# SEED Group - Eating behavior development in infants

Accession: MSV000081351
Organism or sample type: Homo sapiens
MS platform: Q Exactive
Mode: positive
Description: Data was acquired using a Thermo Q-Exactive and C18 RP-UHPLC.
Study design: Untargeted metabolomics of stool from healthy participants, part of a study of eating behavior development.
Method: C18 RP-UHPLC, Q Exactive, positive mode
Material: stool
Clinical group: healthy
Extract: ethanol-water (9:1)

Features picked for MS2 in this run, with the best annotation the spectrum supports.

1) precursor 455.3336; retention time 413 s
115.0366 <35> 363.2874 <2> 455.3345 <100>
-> Ion C24H48NaO6+, likely [M+Na]+ of C24H48O6; structure open. (p = 1.00).
Peaks: 115.0366 = C3H8NaO3+; 455.3345 = precursor

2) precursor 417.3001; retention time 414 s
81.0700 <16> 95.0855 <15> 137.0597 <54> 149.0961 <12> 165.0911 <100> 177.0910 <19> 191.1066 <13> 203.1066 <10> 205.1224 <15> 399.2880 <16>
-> Ion formula probably C26H41O4+. (p = 0.76).
Peaks: 81.0700 = C6H9+; 95.0855 = C7H11+; 137.0597 = C8H9O2+; 149.0961 = C10H13O+; 165.0911 = C10H13O2+; 177.0910 = C11H13O2+; 191.1066 = C12H15O2+; 203.1066 = C13H15O2+; 205.1224 = C13H17O2+; 399.2880 = C26H39O3+ loss of H2O

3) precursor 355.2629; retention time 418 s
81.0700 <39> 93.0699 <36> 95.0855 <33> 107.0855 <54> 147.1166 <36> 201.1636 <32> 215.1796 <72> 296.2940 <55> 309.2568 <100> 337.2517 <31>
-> Ion formula C24H35O2+; adduct and structure open. Class: Steroids and steroid derivatives. (p = 1.00).
Peaks: 81.0700 = C6H9+; 93.0699 = C7H9+; 95.0855 = C7H11+; 107.0855 = C8H11+; 147.1166 = C11H15+; 201.1636 = C15H21+; 215.1796 = C16H23+; 309.2568 = C23H33+ loss of CH2O2; 337.2517 = C24H33O+ loss of H2O
